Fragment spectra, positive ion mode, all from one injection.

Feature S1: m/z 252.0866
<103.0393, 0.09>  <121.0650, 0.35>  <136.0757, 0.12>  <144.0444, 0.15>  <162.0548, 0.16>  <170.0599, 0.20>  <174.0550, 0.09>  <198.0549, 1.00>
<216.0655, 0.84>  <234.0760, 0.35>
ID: Ion formula C12H14NO5+; adduct and structure open. RT = 118 s.
Fragment ions: 103.0393 C4H7O3+; 121.0650 C8H9O+; 136.0757 C8H10NO+; 144.0444 C9H6NO+; 162.0548 C9H8NO2+ (C3H6O3 lost); 170.0599 C11H8NO+ (CH6O4 lost); 174.0550 C10H8NO2+ (C2H6O3 lost); 198.0549 C12H8NO2+ (3 H2O lost); 216.0655 C12H10NO3+ (2 H2O lost); 234.0760 C12H12NO4+ (H2O lost)
Ranked candidates for C12H15NO6 [M+H-H2O]+: 2-(2,3,4,5-tetrahydroxypent-1-enylamino)benzoic acid, O=C(O)c1ccccc1NC=C(O)C(O)C(O)CO (0.47); none of these (0.53)

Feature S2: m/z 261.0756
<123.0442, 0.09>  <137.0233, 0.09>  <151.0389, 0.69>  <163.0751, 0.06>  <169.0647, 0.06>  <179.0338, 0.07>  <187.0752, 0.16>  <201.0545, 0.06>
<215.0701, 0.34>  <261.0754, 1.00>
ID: Ion formula C14H13O5+; adduct and structure open. RT = 120 s.
Fragment ions: 123.0442 C7H7O2+; 137.0233 C7H5O3+; 151.0389 C8H7O3+; 163.0751 C10H11O2+ (C4H2O3 lost); 169.0647 C12H9O+ (C2H4O4 lost); 179.0338 C9H7O4+ (C5H6O lost); 187.0752 C12H11O2+ (C2H2O3 lost); 201.0545 C12H9O3+ (C2H4O2 lost); 215.0701 C13H11O3+ (CH2O2 lost); 261.0754 C14H13O5+ precursor

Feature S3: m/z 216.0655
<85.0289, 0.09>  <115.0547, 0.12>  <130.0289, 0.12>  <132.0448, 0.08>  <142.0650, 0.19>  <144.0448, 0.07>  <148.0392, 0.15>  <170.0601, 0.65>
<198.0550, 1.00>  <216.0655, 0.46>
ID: Ion formula C12H10NO3+; adduct and structure open. RT = 123 s.
Fragment ions: 85.0289 C4H5O2+; 115.0547 C9H7+; 132.0448 C8H6NO+ (C4H4O2 lost); 142.0650 C10H8N+ (C2H2O3 lost); 144.0448 C9H6NO+ (C3H4O2 lost); 148.0392 C8H6NO2+ (C4H4O lost); 170.0601 C11H8NO+ (CH2O2 lost); 198.0550 C12H8NO2+ (H2O lost); 216.0655 C12H10NO3+ precursor

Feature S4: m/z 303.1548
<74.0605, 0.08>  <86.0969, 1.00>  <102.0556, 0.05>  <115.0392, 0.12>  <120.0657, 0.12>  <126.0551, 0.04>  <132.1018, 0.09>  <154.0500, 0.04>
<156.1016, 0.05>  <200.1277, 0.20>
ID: Likely formula C13H22N2O6 ([M+H]+, ion C13H23N2O6+). RT = 124 s.
Fragment ions: 74.0605 C3H8NO+; 86.0969 C5H12N+; 102.0556 C4H8NO2+; 115.0392 C5H7O3+; 120.0657 C4H10NO3+; 126.0551 C6H8NO2+; 132.1018 C6H14NO2+; 156.1016 C8H14NO2+; 200.1277 C10H18NO3+

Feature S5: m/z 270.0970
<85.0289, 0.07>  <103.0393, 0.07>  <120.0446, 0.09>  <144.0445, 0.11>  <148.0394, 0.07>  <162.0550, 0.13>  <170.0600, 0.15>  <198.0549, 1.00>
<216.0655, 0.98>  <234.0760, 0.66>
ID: Likely formula C12H15NO6 ([M+H]+, ion C12H16NO6+). RT = 124 s.
Fragment ions: 85.0289 C4H5O2+; 103.0393 C4H7O3+; 120.0446 C7H6NO+; 144.0445 C9H6NO+; 148.0394 C8H6NO2+; 162.0550 C9H8NO2+; 170.0600 C11H8NO+; 198.0549 C12H8NO2+ (H8O4 lost); 216.0655 C12H10NO3+ (3 H2O lost); 234.0760 C12H12NO4+ (2 H2O lost)
Ranked candidates for C12H15NO6 [M+H]+: 2-(2,3,4,5-tetrahydroxypent-1-enylamino)benzoic acid, O=C(O)c1ccccc1NC=C(O)C(O)C(O)CO (0.48); 2-[(2,3,4-trihydroxyoxolan-2-yl)methylamino]benzoic acid, O=C(O)c1ccccc1NCC1(O)OCC(O)C1O (0.13); Nc1c(C(=O)O)cccc1C1OC(CO)C(O)C1O (0.06); O=C(O)c1ccccc1NC1OC(CO)C(O)C1O (0.04); 2-[(3,4,5-trihydroxyoxan-2-yl)amino]benzoic acid, O=C(O)c1ccccc1NC1OCC(O)C(O)C1O (0.04); none of these (0.25)

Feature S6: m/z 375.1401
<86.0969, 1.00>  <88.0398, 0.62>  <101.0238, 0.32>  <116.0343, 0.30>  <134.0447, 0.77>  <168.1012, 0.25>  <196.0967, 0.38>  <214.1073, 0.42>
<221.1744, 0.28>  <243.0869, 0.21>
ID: Likely formula C15H22N2O9 ([M+H]+, ion C15H23N2O9+). RT = 125 s.
Fragment ions: 86.0969 C5H12N+; 88.0398 C3H6NO2+; 101.0238 C4H5O3+; 116.0343 C4H6NO3+; 134.0447 C4H8NO4+; 196.0967 C10H14NO3+; 214.1073 C10H16NO4+; 243.0869 C11H15O6+

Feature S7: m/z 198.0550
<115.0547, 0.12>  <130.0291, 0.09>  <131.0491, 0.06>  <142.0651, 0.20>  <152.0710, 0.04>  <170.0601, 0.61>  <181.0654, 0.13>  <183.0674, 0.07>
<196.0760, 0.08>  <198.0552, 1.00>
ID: Ion formula C12H8NO2+; adduct and structure open. RT = 130 s.
Fragment ions: 115.0547 C9H7+ (C3HNO2 lost); 131.0491 C9H7O+ (C3HNO lost); 142.0651 C10H8N+ (C2O2 lost); 170.0601 C11H8NO+ (CO lost); 198.0552 C12H8NO2+ precursor

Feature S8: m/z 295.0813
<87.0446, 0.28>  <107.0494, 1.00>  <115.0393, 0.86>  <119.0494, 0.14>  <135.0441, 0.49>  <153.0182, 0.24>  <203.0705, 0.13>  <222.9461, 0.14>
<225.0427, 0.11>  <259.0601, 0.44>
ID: Ion formula C14H15O7+; adduct and structure open. RT = 130 s.
Fragment ions: 87.0446 C4H7O2+; 107.0494 C7H7O+; 115.0393 C5H7O3+; 119.0494 C8H7O+; 135.0441 C8H7O2+; 153.0182 C7H5O4+; 203.0705 C12H11O3+ (C2H4O4 lost); 259.0601 C14H11O5+ (2 H2O lost)

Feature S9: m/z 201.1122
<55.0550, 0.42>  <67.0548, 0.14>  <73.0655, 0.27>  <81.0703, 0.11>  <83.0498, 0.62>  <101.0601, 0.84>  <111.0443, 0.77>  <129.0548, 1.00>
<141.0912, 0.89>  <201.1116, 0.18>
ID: Ion formula C10H17O4+; adduct and structure open. RT = 130 s.
Fragment ions: 55.0550 C4H7+; 67.0548 C5H7+; 73.0655 C4H9O+; 81.0703 C6H9+; 83.0498 C5H7O+; 101.0601 C5H9O2+; 111.0443 C6H7O2+ (C4H10O2 lost); 129.0548 C6H9O3+ (C4H8O lost); 141.0912 C8H13O2+ (C2H4O2 lost); 201.1116 C10H17O4+ precursor

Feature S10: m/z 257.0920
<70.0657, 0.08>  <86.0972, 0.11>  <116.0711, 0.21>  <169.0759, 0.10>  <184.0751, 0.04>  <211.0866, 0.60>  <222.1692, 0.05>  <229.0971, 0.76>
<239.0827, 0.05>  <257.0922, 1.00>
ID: Ion formula C14H13N2O3+; adduct and structure open. RT = 130 s.
Fragment ions: 70.0657 C4H8N+; 169.0759 C11H9N2+ (C3H4O3 lost); 211.0866 C13H11N2O+ (CH2O2 lost); 229.0971 C13H13N2O2+ (CO lost); 239.0827 C14H11N2O2+ (H2O lost); 257.0922 C14H13N2O3+ precursor

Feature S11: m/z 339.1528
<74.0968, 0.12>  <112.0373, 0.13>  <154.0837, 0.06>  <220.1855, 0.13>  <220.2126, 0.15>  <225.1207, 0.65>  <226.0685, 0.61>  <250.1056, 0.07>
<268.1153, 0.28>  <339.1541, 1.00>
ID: Likely formula C14H24N2O6 ([M+Na]+, ion C14H24N2NaO6+). RT = 131 s.
Fragment ions: 74.0968 C4H12N+; 112.0373 C3H7NNaO2+; 154.0837 C6H13NNaO2+; 225.1207 C9H18N2NaO3+; 226.0685 C8H13NNaO5+; 250.1056 C11H17NNaO4+ (C3H7NO2 lost); 268.1153 C11H19NNaO5+ (C3H5NO lost); 339.1541 C14H24N2NaO6+ precursor
Ranked candidates for C14H24N2O6 [M+Na]+: CC(C)CC(NC(=O)CCCC(=O)O)C(=O)NC(C)C(=O)O (in silico) (0.12); CC(C)CC(NC(=O)C(C)NC(=O)CCCC(=O)O)C(=O)O (in silico) (0.03); none of these (0.85)

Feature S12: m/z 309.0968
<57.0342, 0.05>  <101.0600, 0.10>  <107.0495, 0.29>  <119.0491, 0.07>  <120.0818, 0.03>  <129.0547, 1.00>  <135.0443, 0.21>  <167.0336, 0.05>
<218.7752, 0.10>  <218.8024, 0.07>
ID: Ion formula C15H17O7+; adduct and structure open. RT = 131 s.
Fragment ions: 57.0342 C3H5O+; 101.0600 C5H9O2+; 107.0495 C7H7O+; 119.0491 C8H7O+; 129.0547 C6H9O3+; 135.0443 C8H7O2+; 167.0336 C8H7O4+

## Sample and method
The study covers: Botrytis cinerea, Bacillus subtilis
Acquired on: Q Exactive HF
Method: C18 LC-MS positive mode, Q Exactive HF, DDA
Data set: Botrytis-Bacillus - Interaction
